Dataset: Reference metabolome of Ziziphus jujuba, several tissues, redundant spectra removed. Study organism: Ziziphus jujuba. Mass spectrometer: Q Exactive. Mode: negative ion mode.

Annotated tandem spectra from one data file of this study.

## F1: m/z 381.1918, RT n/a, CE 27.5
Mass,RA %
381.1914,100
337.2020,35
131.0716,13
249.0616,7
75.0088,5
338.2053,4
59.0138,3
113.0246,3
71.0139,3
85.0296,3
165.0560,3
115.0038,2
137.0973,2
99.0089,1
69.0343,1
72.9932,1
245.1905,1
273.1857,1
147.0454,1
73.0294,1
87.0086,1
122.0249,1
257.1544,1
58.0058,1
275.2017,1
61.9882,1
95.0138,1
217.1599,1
Ion formula probably C20H29O7-.

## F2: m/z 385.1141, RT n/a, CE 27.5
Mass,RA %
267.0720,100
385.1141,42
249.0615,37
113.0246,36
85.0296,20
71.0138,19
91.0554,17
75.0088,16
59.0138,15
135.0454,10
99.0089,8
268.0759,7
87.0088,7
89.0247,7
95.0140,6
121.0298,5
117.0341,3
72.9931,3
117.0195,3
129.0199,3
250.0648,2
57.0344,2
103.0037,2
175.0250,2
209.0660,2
C17H21O10-; most likely C17H22O10 as [M-H]-. No structure assigned.
Possible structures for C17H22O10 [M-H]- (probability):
O=C(Cc1ccccc1)OCC(O)COC1OC(C(=O)O)C(O)C(O)C1O (in silico) 0.12
O=C(Cc1ccccc1)OCC(CO)OC1OC(C(=O)O)C(O)C(O)C1O (in silico) 0.03
something else 0.85

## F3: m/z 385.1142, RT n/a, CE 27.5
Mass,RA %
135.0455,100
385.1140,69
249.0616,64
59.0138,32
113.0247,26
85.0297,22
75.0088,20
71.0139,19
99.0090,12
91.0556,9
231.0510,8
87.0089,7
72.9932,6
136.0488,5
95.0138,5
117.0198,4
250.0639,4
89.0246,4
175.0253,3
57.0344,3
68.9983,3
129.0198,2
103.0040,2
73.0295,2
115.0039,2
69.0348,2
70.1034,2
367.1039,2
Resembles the [M-H]- spectrum of 6-(3-benzoyloxy-2-hydroxypropoxy)-3,4,5-trihydroxyoxane-2-carboxylic acid (O=C(OCC(O)COC1OC(C(=O)O)C(O)C(O)C1O)c1ccccc1, m/z 371.0984); the precursor differs by +CH2. That gives C17H22O10 ([M-H]-). Reads as one more CH2 (methylated form or homolog).

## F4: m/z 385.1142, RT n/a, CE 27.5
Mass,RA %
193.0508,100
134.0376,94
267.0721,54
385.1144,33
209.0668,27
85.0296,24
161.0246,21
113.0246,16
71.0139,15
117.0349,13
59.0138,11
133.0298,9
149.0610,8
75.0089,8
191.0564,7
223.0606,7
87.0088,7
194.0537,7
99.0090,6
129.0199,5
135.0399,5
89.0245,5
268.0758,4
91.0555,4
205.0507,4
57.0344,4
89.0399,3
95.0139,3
C17H21O10-; most likely C17H22O10 as [M-H]-. No structure assigned.

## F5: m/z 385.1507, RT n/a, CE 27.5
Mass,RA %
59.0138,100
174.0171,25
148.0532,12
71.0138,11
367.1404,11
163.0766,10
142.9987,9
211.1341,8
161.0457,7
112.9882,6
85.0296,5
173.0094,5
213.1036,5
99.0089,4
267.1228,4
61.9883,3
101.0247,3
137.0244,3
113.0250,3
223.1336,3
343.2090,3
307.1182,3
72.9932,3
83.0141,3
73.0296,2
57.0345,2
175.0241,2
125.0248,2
Ion formula C18H25O9-; adduct and structure open.

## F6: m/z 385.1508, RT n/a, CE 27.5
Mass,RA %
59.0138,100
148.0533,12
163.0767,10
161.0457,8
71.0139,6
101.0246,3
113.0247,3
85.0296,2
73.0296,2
Ion formula C18H25O9-; adduct and structure open.

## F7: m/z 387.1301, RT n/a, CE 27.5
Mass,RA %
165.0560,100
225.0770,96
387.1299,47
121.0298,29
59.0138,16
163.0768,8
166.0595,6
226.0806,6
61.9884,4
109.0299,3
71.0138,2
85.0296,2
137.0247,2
C17H23O10-; most likely C17H24O10 as [M-H]-. No structure assigned.

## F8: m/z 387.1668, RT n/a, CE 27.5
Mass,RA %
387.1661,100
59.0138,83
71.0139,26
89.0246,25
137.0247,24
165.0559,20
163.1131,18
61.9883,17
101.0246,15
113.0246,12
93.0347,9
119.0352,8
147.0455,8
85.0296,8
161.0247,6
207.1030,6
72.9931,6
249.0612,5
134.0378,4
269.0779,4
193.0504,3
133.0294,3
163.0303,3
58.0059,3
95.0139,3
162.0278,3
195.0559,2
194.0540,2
Ion formula C18H27O9-; adduct and structure open. Class: Fatty Acyls.

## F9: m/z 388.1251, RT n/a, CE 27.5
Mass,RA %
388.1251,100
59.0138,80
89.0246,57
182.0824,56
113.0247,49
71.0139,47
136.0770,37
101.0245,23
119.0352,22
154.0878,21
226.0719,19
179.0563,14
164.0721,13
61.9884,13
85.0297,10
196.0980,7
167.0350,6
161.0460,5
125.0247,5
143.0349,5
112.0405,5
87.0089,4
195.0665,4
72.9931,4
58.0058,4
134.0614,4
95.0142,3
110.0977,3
Ion formula probably C16H22NO10-.

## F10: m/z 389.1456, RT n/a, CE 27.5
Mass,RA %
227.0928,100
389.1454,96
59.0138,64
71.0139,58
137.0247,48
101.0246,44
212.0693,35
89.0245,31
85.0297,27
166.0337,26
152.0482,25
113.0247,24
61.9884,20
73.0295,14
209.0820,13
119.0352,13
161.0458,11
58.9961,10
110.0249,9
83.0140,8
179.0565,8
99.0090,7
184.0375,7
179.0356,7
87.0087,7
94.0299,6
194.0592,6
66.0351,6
Ion formula C17H25O10-; adduct and structure open.

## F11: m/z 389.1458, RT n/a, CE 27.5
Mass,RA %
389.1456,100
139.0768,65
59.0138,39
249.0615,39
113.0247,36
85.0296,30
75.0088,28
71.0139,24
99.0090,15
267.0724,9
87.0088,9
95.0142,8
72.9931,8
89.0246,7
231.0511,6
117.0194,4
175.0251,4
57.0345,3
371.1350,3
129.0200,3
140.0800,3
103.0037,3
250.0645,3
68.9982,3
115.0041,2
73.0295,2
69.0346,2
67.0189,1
Ion formula C17H25O10-; adduct and structure open.

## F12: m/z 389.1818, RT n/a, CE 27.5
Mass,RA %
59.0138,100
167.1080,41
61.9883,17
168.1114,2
Ion formula C18H29O9-; adduct and structure open.

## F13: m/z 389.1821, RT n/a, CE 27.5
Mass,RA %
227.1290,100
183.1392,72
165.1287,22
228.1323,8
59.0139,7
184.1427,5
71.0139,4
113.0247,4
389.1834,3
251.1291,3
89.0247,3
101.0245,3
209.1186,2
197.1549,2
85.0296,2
C18H29O9-; most likely C18H30O9 as [M-H]-. No structure assigned.

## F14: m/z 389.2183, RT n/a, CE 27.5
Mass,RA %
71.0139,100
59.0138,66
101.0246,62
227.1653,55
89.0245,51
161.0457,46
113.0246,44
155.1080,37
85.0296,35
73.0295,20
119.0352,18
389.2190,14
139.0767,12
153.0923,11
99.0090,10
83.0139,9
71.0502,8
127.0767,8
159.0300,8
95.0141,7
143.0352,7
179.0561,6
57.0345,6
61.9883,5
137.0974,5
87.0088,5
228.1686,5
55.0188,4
Ion formula C19H33O8-; adduct and structure open.

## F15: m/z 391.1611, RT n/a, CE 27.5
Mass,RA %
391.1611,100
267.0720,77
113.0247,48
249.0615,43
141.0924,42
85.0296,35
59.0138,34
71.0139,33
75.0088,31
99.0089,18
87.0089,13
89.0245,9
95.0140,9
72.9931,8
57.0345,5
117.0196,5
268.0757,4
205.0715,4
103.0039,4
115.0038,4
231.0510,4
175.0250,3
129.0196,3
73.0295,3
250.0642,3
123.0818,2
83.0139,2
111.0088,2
Ion formula C17H27O10-; adduct and structure open.

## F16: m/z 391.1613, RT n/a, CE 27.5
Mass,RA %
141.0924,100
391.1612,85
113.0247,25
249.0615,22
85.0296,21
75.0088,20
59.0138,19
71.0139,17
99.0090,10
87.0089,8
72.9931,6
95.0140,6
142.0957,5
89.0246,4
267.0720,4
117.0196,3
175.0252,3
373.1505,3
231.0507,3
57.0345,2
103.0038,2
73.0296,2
Ion formula C17H27O10-; adduct and structure open.

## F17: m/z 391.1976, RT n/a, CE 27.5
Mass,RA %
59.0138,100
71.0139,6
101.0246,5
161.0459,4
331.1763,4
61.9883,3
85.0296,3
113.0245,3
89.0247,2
Ion formula C18H31O9-; adduct and structure open. Class: Fatty Acyls.

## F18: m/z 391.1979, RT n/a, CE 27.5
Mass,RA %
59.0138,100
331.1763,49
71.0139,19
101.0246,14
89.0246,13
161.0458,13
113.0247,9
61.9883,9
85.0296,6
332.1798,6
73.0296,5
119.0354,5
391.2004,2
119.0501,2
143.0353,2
Ion formula C18H31O9-; adduct and structure open.

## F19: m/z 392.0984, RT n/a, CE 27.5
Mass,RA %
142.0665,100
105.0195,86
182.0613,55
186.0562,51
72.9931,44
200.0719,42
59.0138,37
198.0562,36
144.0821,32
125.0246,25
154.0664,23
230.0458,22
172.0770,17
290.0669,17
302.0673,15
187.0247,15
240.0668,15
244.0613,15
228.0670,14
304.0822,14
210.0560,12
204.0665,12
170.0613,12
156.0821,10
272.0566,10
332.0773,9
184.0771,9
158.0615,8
C18H18NO9-; most likely C18H19NO9 as [M-H]-. No structure assigned.

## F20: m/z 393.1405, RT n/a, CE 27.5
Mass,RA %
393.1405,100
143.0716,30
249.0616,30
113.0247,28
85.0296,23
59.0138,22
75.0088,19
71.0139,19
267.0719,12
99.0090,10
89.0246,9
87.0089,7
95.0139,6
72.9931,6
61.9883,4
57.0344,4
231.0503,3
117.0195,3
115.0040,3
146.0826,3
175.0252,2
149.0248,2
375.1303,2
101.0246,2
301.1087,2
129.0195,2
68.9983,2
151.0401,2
Ion formula C16H25O11-; adduct and structure open.

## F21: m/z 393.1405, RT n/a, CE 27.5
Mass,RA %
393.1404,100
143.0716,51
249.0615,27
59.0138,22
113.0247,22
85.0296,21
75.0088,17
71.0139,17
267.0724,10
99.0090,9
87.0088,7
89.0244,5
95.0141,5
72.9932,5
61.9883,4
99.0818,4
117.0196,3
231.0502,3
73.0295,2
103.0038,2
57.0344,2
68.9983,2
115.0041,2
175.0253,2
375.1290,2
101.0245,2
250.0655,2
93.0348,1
Ion formula C16H25O11-; adduct and structure open.

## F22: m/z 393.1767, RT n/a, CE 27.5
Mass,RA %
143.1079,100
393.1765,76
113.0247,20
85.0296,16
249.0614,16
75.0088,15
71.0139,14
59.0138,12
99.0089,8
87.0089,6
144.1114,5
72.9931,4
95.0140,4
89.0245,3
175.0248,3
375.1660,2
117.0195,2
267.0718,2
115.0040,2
C17H29O10-; most likely C17H30O10 as [M-H]-. No structure assigned.
